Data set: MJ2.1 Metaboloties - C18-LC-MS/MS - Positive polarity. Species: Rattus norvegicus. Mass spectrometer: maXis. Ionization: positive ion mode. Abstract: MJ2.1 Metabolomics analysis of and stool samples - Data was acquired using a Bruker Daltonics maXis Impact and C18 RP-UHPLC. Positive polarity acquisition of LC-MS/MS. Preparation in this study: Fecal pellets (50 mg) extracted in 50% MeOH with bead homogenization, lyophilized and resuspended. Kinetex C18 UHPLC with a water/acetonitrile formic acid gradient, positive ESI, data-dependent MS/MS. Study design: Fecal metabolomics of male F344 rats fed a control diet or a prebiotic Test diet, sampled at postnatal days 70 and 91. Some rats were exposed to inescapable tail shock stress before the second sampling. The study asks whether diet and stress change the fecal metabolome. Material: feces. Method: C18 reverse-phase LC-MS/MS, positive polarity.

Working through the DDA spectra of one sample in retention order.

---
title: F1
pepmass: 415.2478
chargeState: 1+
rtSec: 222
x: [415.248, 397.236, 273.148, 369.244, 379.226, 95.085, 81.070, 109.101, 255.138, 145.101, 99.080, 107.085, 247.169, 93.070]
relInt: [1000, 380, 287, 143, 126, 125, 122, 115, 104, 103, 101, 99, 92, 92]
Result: Composition C25H35O5+; not identified further.
Annotated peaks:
  m/z 81.070 C6H9+
  m/z 93.070 C7H9+
  m/z 95.085 C7H11+
  m/z 99.080 C6H11O+
  m/z 107.085 C8H11+
  m/z 109.101 C8H13+
  m/z 145.101 C11H13+
  m/z 247.169 C16H23O2+
  m/z 255.138 C17H19O2+
  m/z 273.148 C17H21O3+
  m/z 369.244 C24H33O3+ loss of CH2O2
  m/z 379.226 C25H31O3+ loss of 2 H2O
  m/z 397.236 C25H33O4+ loss of H2O
  m/z 415.248 C25H35O5+ (precursor)

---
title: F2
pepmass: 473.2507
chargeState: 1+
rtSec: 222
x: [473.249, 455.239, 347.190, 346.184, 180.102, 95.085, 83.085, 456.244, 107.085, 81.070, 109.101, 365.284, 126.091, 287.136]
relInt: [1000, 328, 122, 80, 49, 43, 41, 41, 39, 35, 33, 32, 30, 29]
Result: Likely formula C25H38O7 ([M+Na]+, ion C25H38NaO7+).
Annotated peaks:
  m/z 81.070 C6H9+
  m/z 83.085 C6H11+
  m/z 95.085 C7H11+
  m/z 107.085 C8H11+
  m/z 109.101 C8H13+
  m/z 455.239 C25H36NaO6+ loss of H2O
  m/z 473.249 C25H38NaO7+ (precursor)

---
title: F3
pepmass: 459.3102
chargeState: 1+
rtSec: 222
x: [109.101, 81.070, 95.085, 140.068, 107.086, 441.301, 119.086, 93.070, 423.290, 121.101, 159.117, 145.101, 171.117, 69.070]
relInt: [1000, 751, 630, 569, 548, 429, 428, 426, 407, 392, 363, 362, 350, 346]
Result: Composition C28H43O5+; not identified further.
Annotated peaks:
  m/z 69.070 C5H9+
  m/z 81.070 C6H9+
  m/z 93.070 C7H9+
  m/z 95.085 C7H11+
  m/z 107.086 C8H11+
  m/z 109.101 C8H13+
  m/z 119.086 C9H11+
  m/z 121.101 C9H13+
  m/z 145.101 C11H13+
  m/z 159.117 C12H15+
  m/z 171.117 C13H15+
  m/z 423.290 C28H39O3+ loss of 2 H2O
  m/z 441.301 C28H41O4+ loss of H2O

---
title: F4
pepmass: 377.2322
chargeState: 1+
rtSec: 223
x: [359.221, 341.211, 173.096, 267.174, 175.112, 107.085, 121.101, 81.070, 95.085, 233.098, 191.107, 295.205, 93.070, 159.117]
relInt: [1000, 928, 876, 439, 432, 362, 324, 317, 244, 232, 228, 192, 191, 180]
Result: Composition C22H33O5+; not identified further.
Annotated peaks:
  m/z 81.070 C6H9+
  m/z 93.070 C7H9+
  m/z 95.085 C7H11+
  m/z 107.085 C8H11+
  m/z 121.101 C9H13+
  m/z 159.117 C12H15+
  m/z 173.096 C12H13O+
  m/z 175.112 C12H15O+
  m/z 191.107 C12H15O2+
  m/z 267.174 C19H23O+
  m/z 295.205 C21H27O+ loss of CH6O4
  m/z 341.211 C22H29O3+ loss of 2 H2O
  m/z 359.221 C22H31O4+ loss of H2O

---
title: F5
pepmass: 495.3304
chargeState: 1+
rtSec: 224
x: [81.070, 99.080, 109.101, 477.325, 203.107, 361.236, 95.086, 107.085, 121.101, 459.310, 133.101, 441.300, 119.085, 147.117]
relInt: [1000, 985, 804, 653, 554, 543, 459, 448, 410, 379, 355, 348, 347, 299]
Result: Composition C28H47O7+; not identified further.
Annotated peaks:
  m/z 81.070 C6H9+
  m/z 95.086 C7H11+
  m/z 99.080 C6H11O+
  m/z 107.085 C8H11+
  m/z 109.101 C8H13+
  m/z 119.085 C9H11+
  m/z 121.101 C9H13+
  m/z 133.101 C10H13+
  m/z 147.117 C11H15+
  m/z 203.107 C13H15O2+
  m/z 361.236 C22H33O4+
  m/z 441.300 C28H41O4+ loss of 3 H2O
  m/z 459.310 C28H43O5+ loss of 2 H2O

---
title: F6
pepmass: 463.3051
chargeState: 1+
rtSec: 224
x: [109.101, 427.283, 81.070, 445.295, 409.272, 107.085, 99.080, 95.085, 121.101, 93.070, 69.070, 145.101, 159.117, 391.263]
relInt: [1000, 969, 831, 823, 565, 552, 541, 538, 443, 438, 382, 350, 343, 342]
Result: Composition C27H43O6+; not identified further.
Annotated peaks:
  m/z 69.070 C5H9+
  m/z 81.070 C6H9+
  m/z 93.070 C7H9+
  m/z 95.085 C7H11+
  m/z 99.080 C6H11O+
  m/z 107.085 C8H11+
  m/z 109.101 C8H13+
  m/z 121.101 C9H13+
  m/z 145.101 C11H13+
  m/z 159.117 C12H15+
  m/z 391.263 C27H35O2+ loss of H8O4
  m/z 427.283 C27H39O4+ loss of 2 H2O
  m/z 445.295 C27H41O5+ loss of H2O

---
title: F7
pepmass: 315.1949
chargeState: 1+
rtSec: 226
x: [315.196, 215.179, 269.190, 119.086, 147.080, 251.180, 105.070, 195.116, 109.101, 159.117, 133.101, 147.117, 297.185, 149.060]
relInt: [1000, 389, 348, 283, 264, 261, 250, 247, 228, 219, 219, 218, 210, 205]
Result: Composition C20H27O3+; not identified further.
Annotated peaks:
  m/z 105.070 C8H9+
  m/z 109.101 C8H13+
  m/z 119.086 C9H11+
  m/z 133.101 C10H13+
  m/z 147.080 C10H11O+
  m/z 147.117 C11H15+
  m/z 149.060 C9H9O2+
  m/z 159.117 C12H15+
  m/z 195.116 C15H15+
  m/z 215.179 C16H23+
  m/z 251.180 C19H23+ loss of CH2O2 + H2O
  m/z 269.190 C19H25O+ loss of CH2O2
  m/z 297.185 C20H25O2+ loss of H2O
  m/z 315.196 C20H27O3+ (precursor)

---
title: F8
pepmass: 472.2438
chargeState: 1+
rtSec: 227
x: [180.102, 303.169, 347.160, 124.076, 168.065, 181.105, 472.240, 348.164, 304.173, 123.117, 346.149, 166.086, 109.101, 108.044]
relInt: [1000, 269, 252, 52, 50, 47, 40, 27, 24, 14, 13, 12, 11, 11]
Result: Composition C25H34N3O6+; not identified further. Another ion of the same compound would help confirm this.
Annotated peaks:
  m/z 124.076 C7H10NO+
  m/z 168.065 C8H10NO3+
  m/z 180.102 C10H14NO2+
  m/z 303.169 C17H23N2O3+
  m/z 347.160 C18H23N2O5+
  m/z 472.240 C25H34N3O6+ (precursor)

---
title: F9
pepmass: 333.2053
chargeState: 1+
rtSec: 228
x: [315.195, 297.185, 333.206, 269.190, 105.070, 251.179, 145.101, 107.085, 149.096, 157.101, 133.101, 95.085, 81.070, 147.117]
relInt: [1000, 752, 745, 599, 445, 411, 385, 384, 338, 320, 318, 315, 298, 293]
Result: Composition C20H29O4+; not identified further.
Annotated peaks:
  m/z 81.070 C6H9+
  m/z 95.085 C7H11+
  m/z 105.070 C8H9+
  m/z 107.085 C8H11+
  m/z 133.101 C10H13+
  m/z 145.101 C11H13+
  m/z 147.117 C11H15+
  m/z 149.096 C10H13O+
  m/z 157.101 C12H13+
  m/z 251.179 C19H23+ loss of CH6O4
  m/z 269.190 C19H25O+ loss of CH2O2 + H2O
  m/z 297.185 C20H25O2+ loss of 2 H2O
  m/z 315.195 C20H27O3+ loss of H2O
  m/z 333.206 C20H29O4+ (precursor)

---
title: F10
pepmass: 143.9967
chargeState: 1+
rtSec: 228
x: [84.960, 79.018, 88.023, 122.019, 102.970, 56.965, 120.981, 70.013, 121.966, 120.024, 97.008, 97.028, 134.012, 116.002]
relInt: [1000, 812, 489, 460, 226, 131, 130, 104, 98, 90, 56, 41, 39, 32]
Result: Not annotated.

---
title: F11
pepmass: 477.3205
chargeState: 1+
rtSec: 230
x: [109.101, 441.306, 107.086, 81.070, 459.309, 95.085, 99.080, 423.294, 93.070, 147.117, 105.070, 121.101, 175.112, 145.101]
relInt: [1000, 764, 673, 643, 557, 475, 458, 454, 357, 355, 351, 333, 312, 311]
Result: Composition C28H45O6+; not identified further.
Annotated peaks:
  m/z 81.070 C6H9+
  m/z 93.070 C7H9+
  m/z 95.085 C7H11+
  m/z 99.080 C6H11O+
  m/z 105.070 C8H9+
  m/z 107.086 C8H11+
  m/z 109.101 C8H13+
  m/z 121.101 C9H13+
  m/z 145.101 C11H13+
  m/z 147.117 C11H15+
  m/z 175.112 C12H15O+
  m/z 459.309 C28H43O5+ loss of H2O

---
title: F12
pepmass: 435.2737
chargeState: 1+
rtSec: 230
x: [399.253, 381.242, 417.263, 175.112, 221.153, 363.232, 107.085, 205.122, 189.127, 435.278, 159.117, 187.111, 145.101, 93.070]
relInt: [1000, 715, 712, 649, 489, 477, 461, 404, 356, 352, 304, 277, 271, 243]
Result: Composition C25H39O6+; not identified further.
Annotated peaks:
  m/z 93.070 C7H9+
  m/z 107.085 C8H11+
  m/z 145.101 C11H13+
  m/z 159.117 C12H15+
  m/z 175.112 C12H15O+
  m/z 187.111 C13H15O+
  m/z 189.127 C13H17O+
  m/z 205.122 C13H17O2+
  m/z 221.153 C14H21O2+
  m/z 363.232 C25H31O2+ loss of H8O4
  m/z 381.242 C25H33O3+ loss of 3 H2O
  m/z 399.253 C25H35O4+ loss of 2 H2O
  m/z 417.263 C25H37O5+ loss of H2O
  m/z 435.278 C25H39O6+ (precursor)
